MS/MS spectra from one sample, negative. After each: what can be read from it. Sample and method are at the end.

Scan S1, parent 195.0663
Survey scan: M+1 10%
(41.0029 84) (C2HO-)
(41.9981 130)
(44.9978 69) (CHO2-)
(52.0491 42)
(59.0134 999) (C2H3O2-)
(68.9953 512)
(69.0343 83) (C4H5O-)
(80.9648 224)
(80.9672 51)
(87.0418 50)
(88.0146 91)
(88.0479 94)
(89.0209 142)
(92.8847 52)
(93.0342 77) (C6H5O-)
(96.9191 46)
(100.9332 49)
(101.0013 69)
(108.0211 68)
(112.9850 161)
(113.0208 140)
(114.0271 66)
(116.1407 52)
(116.9283 79)
(119.0498 85) (C8H7O- (C2H4O3 lost))
(121.0290 548) (C7H5O2- (C3H6O2 lost))
(135.0445 283) (C8H7O2- (C2H4O2 lost))
(136.0524 797) (C8H8O2-•)
(149.0596 59) (C9H9O2- (CH2O2 lost))
(151.0758 141) (C9H11O2- (CO2 lost))
(195.0663 122) (C10H11O4- (precursor))
Assignment: Composition C10H11O4-; not identified further. Confidence 1.00. RT 104 s. Energy setting: 35.

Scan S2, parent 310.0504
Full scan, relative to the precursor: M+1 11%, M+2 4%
(92.0501 105) (C6H6N-)
(134.0605 999) (C8H8NO-)
(150.0554 72) (C8H8NO2-)
(198.0222 752) (C8H8NO3S-)
Assignment: C12H12N3O5S-; most likely C12H13N3O5S as [M-H]-. No structure assigned. Likely class: Benzene and substituted derivatives. Confidence 0.99. RT 106 s. Energy setting: 35.
Candidates for C12H13N3O5S [M-H]-, with the chance of each: N4-acetyl-5-hydroxysulfamethoxazole*, CC(=O)Nc1ccc(S(=O)(=O)Nc2cc(CO)on2)cc1 0.32 | COc1cc(NS(=O)(=O)c2ccc(NC(C)=O)cc2)no1 (in silico) 0.03 | something else 0.65

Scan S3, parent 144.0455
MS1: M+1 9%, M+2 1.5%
(41.0029 20) (C2HO-)
(41.9981 8)
(61.9879 25)
(65.9981 25) (C3NO- (C6H6 lost))
(115.0423 10) (C8H5N-•)
(116.0500 65) (C8H6N- (CO lost))
(117.0340 12) (C8H5O- (HCN lost))
(126.0343 39)
(142.0292 8)
(144.0448 999) (C9H6NO- (precursor))
Assignment: Level 2: Indole-3-carboxaldehyde | C9H7NO | [M-H]- | O=Cc1c[nH]c2ccccc12. RT 111 s. Energy setting: 35.

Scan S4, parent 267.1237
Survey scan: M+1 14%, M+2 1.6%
(59.0134 63) (C2H3O2-)
(69.0342 22)
(97.0654 36)
(107.0497 107) (C7H7O-)
(115.0395 91) (C5H7O3-)
(125.0965 21)
(129.0551 338) (C6H9O3-)
(151.1122 21)
(163.1121 66) (C11H15O-)
(177.1277 60) (C12H17O- (C2H2O4 lost))
(179.1433 862) (C12H19O- (C2O4 lost))
(223.1330 999) (C13H19O3- (CO2 lost))
(267.1227 104) (C14H19O5- (precursor))
Assignment: C14H19O5-; most likely C14H20O5 as [M-H]-. No structure assigned. Confidence 0.99. RT 122 s. Energy setting: 35.
Candidates for C14H20O5 [M-H]-, with the chance of each: CCCCCc1oc(CCC(=O)O)c(C(=O)O)c1C 0.43 | 2-(2-carboxyethyl)-4,5-dipropylfuran-3-carboxylic acid, CCCc1oc(CCC(=O)O)c(C(=O)O)c1CCC 0.04 | something else 0.53

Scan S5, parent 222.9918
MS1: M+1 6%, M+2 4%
(43.0185 47) (C2H3O-)
(57.0342 98) (C3H5O-)
(59.0134 137) (C2H3O2-)
(69.0342 114) (C4H5O-)
(71.0134 225) (C3H3O2-)
(73.0291 105) (C3H5O2-)
(74.9903 74) (C2H3OS-)
(79.9569 999)
(80.9647 819) (HO3S-)
(85.0290 139) (C4H5O2-)
(87.0447 154) (C4H7O2-)
(93.0008 44) (C2H5O2S-)
(96.9596 140) (HO4S-)
(97.0290 74) (C5H5O2-)
(101.0239 29)
(111.0446 21)
(113.0238 27)
(115.0395 71) (C5H7O3-)
(125.0237 25)
(141.0186 20)
(143.0345 29)
(149.0090 23)
(179.1434 103)
(222.9909 85) (C6H7O7S- (precursor))
Assignment: C6H7O7S-; most likely C6H8O7S as [M-H]-. No structure assigned. Confidence 0.98. RT 122 s. Energy setting: 35.

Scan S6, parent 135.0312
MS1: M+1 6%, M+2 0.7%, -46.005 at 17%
(41.9981 151) (CNO- (C4H3N3 lost))
(52.0188 43) (C3H2N- (C2HN3O lost))
(64.0189 344) (C4H2N- (CHN3O lost))
(65.0141 158) (C3HN2- (C2H2N2O lost))
(65.9981 62) (C3NO- (C2H3N3 lost))
(92.0249 999) (C4H2N3- (HNCO lost))
(99.9253 36)
(107.0245 56)
(135.0306 371) (C5H3N4O- (precursor))
Assignment: Composition C5H3N4O-; not identified further. Confidence 0.99. RT 133 s. Energy setting: 35.

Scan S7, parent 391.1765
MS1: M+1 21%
(59.0135 28)
(80.9164 29)
(99.0446 269) (C5H7O2-)
(99.0810 36)
(107.0497 44) (C7H7O-)
(111.0082 110) (C5H3O3-)
(123.0810 43) (C8H11O-)
(125.0602 166) (C7H9O2-)
(139.0758 30)
(149.0601 146) (C9H9O2-)
(155.0707 36)
(167.0706 52) (C9H11O3-)
(175.0394 25)
(177.0549 52) (C10H9O3-)
(179.0707 54) (C10H11O3-)
(195.0654 999) (C10H11O4-)
(207.1382 28)
(223.0603 59) (C11H11O5-)
(233.1174 279) (C14H17O3-)
(245.1173 36)
(251.1279 86) (C14H19O4-)
(277.1070 64) (C15H17O5-)
(278.1145 43)
(295.1177 101) (C15H19O6- (C6H8O lost))
(329.1749 60) (C20H25O4- (CH2O3 lost))
(373.1648 22)
(391.1749 148) (C21H27O7- (precursor))
Assignment: C21H27O7-; most likely C21H28O7 as [M-H]-. No structure assigned. Confidence 1.00. RT 135 s. Energy setting: 35.

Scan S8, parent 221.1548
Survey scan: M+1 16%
(59.0134 999) (C2H3O2-)
(78.9184 63)
(164.0835 32)
(221.1537 481) (C14H21O2- (precursor))
Assignment: Composition C14H21O2-; not identified further. Confidence 1.00. RT 137 s. Energy setting: 35.

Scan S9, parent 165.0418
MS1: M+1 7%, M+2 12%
(41.9981 22) (CNO- cyanate)
(65.9981 325) (C3NO- (C3H5N3O lost))
(71.0246 25) (C2H3N2O- (C4H2N2O lost))
(72.9927 22)
(82.0406 57) (C3H4N3- (C3HNO2 lost))
(106.0279 26)
(108.0198 999) (C4H2N3O- (C2H3NO lost))
(121.0289 36)
(126.0303 720) (C4H4N3O2- (C2HN lost))
(165.0410 794) (C6H5N4O2- (precursor))
Assignment: C6H6N4O2, seen as [M-H]-. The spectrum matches 1-Methylxanthine, Cn1c(=O)[nH]c2nc[nH]c2c1=O (MSI level 2). RT 139 s. Energy setting: 35.

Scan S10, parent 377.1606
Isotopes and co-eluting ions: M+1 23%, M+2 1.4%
(85.0654 59) (C5H9O-)
(95.0497 26)
(99.0446 329) (C5H7O2-)
(107.0496 44) (C7H7O-)
(109.0653 47) (C7H9O-)
(111.0082 74) (C5H3O3-)
(111.0445 148) (C6H7O2-)
(113.0602 21)
(125.0601 55) (C7H9O2-)
(141.0550 48) (C7H9O3-)
(149.0601 100) (C9H9O2-)
(163.0393 56) (C9H7O3-)
(165.0549 61) (C9H9O3-)
(167.0706 53) (C9H11O3-)
(175.0392 24)
(175.1120 23)
(181.0498 999) (C9H9O4-)
(189.0547 29)
(193.1224 30)
(195.0652 21)
(209.0445 72) (C10H9O5-)
(219.1016 302) (C13H15O3-)
(231.0651 29)
(237.1121 98) (C13H17O4-)
(263.0912 80) (C14H15O5-)
(264.0989 40)
(281.1017 117) (C14H17O6- (C6H8O lost))
(315.1589 64) (C19H23O4- (CH2O3 lost))
(359.1487 23)
(377.1589 134) (C20H25O7- (precursor))
Assignment: C20H25O7-; most likely C20H26O7 as [M-H]-. No structure assigned. Confidence 1.00. RT 139 s. Energy setting: 35.

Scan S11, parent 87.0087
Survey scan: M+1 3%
(41.0028 999) (C2HO- (CH2O2 lost))
(44.9978 35)
(59.0134 50) (C2H3O2- (CO lost))
(87.0083 367) (C3H3O3- (precursor))
Assignment: Composition C3H3O3-; not identified further. Confidence 1.00. RT 141 s. Energy setting: 35.

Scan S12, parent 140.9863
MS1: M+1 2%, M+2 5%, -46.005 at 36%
(59.0134 999) (C2H3O2- (H2O3S lost))
(79.9569 74)
(80.9164 335)
(96.9596 518) (HO4S- (C2H4O lost))
(140.9857 135) (C2H5O5S- (precursor))
Assignment: Composition C2H5O5S-; not identified further. Confidence 0.99. RT 141 s. Energy setting: 35.

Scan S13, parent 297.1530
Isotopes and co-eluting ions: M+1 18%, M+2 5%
(57.0342 26)
(59.0134 29)
(78.9185 25)
(79.9569 53)
(80.9164 54)
(96.9596 26)
(119.0497 22)
(135.0305 33)
(170.0033 28)
(183.0113 999) (C8H7O3S-)
(184.0191 220) (C8H8O3S-•)
(197.0267 39)
(198.0345 26)
(297.1519 723) (C16H25O3S- (precursor))
Assignment: C16H25O3S-; most likely C16H26O3S as [M-H]-. No structure assigned. Confidence 0.98. RT 142 s. Energy setting: 35.
Candidates for C16H26O3S [M-H]-, with the chance of each: 4-decan-3-ylbenzenesulfonic acid, CCCCCCCC(CC)c1ccc(S(=O)(=O)O)cc1 0.12 | 4-decan-2-ylbenzenesulfonic acid, CCCCCCCCC(C)c1ccc(S(=O)(=O)O)cc1 0.07 | 4-decylbenzenesulfonic acid, CCCCCCCCCCc1ccc(S(=O)(=O)O)cc1 0.05 | 4-decan-5-ylbenzenesulfonic acid, CCCCCC(CCCC)c1ccc(S(=O)(=O)O)cc1 0.04 | C10-LAS, CCCCCCC(CCC)c1ccc(S(=O)(=O)O)cc1 0.04 | something else 0.68

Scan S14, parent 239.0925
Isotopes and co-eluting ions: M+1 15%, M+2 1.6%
(43.0119 20)
(43.0185 25)
(47.9546 21)
(55.0186 33)
(59.0134 280) (C2H3O2-)
(69.0342 73) (C4H5O-)
(71.0134 55) (C3H3O2-)
(74.9903 116)
(78.9184 690)
(80.9164 90)
(85.0291 24)
(91.0216 65)
(93.0011 43)
(95.0135 29)
(96.9595 70)
(97.0657 30)
(99.9254 60)
(107.0496 63) (C7H7O-)
(113.9496 22)
(115.9439 527)
(116.9443 40)
(123.0810 35)
(125.0463 160)
(135.0540 22)
(135.0809 87) (C9H11O-)
(149.0966 57) (C10H13O- (C2H2O4 lost))
(151.1122 999) (C10H15O- (C2O4 lost))
(154.0632 25)
(158.9497 66)
(195.1019 906) (C11H15O3- (CO2 lost))
(195.1382 40)
(223.0274 98)
(239.0914 63) (C12H15O5- (precursor))
Assignment: C12H15O5-; most likely C12H16O5 as [M-H]-. No structure assigned. Confidence 0.97. RT 148 s. Energy setting: 35.
Candidates for C12H16O5 [M-H]-, with the chance of each: CMPF, CCCc1oc(CCC(=O)O)c(C(=O)O)c1C 0.30 | 2-carboxyethyl-5-furanpentanoic acid, O=C(O)CCCCc1ccc(CCC(=O)O)o1 0.04 | 5-(2-carboxyethyl)-3-methyl-4-propylfuran-2-carboxylic acid, CCCc1c(CCC(=O)O)oc(C(=O)O)c1C 0.04 | something else 0.62

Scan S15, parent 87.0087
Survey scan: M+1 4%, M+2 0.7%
(41.0029 999) (C2HO- (CH2O2 lost))
(44.9978 38)
(59.0134 50) (C2H3O2- (CO lost))
(87.0083 370) (C3H3O3- (precursor))
Assignment: Composition C3H3O3-; not identified further. Confidence 1.00. RT 172 s. Energy setting: 35.

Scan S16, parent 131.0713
(41.0029 122) (C2HO- (C4H10O2 lost))
(41.9981 30)
(43.0185 48) (C2H3O- (C4H8O2 lost))
(44.9977 147) (CHO2- (C5H10O lost))
(55.0185 151) (C3H3O- (C3H8O2 lost))
(57.0342 246) (C3H5O- (C3H6O2 lost))
(59.0134 601) (C2H3O2- (C4H8O lost))
(69.0342 221) (C4H5O- (C2H6O2 lost))
(71.0134 23)
(71.0498 147) (C4H7O- (C2H4O2 lost))
(83.0498 25)
(85.0290 253) (C4H5O2- (C2H6O lost))
(85.0654 953) (C5H9O- (CH2O2 lost))
(87.0447 999) (C4H7O2- (C2H4O lost))
(113.0605 20)
(131.0708 326) (C6H11O3- (precursor))
Assignment: Composition C6H11O3-; not identified further. Confidence 1.00. RT 174 s. Energy setting: 35.

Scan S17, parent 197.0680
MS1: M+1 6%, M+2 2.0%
(41.9981 999) (CNO-)
(59.0134 852) (C2H3O2-)
(76.9697 27)
(82.0169 30)
(97.0276 26)
(97.0402 79) (C4H5N2O-)
(119.0163 98)
(154.0489 50)
(197.0672 89) (C7H9N4O3- (precursor))
Assignment: C7H9N4O3-; most likely C7H10N4O3 as [M-H]-. No structure assigned. Confidence 0.98. RT 180 s. Energy setting: 35.

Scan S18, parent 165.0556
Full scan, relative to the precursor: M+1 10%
(41.0029 29)
(41.9981 79)
(44.9978 149) (CHO2-)
(59.0135 58)
(65.9543 27)
(72.9927 999) (C2HO3- (C7H8 lost))
(74.0005 88)
(74.9904 155)
(79.0878 25)
(91.0216 33)
(91.0548 102) (C7H7- (C2H2O3 lost))
(92.0262 106)
(93.0010 64)
(93.0341 83)
(101.0392 157) (C8H5- (CH2O2 + H2O lost))
(117.0339 77) (C8H5O- (CH4O2 lost))
(119.0496 788) (C8H7O- (CH2O2 lost))
(121.0290 224)
(146.0877 26)
(147.0445 914) (C9H7O2- (H2O lost))
(149.0089 123)
(165.0550 227) (C9H9O3- (precursor))
Assignment: [M-H]- of C9H10O3. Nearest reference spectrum 3-phenyllactic acid, O=C(O)C(O)Cc1ccccc1; the fit is partial, so an isomer is as likely. RT 184 s. Energy setting: 35.

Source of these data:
Organism: Homo sapiens
Mass spectrometer: Thermo Orbitrap Fusion Lumos Tribrid
Time: day 28 after CAR T infusion
Treatment: CD19 CAR T cell therapy
Method: HILIC negative
Material: bone marrow serum
Clinical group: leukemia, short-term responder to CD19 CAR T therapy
Sample metadata: sample source: Bone marrow serum
Title: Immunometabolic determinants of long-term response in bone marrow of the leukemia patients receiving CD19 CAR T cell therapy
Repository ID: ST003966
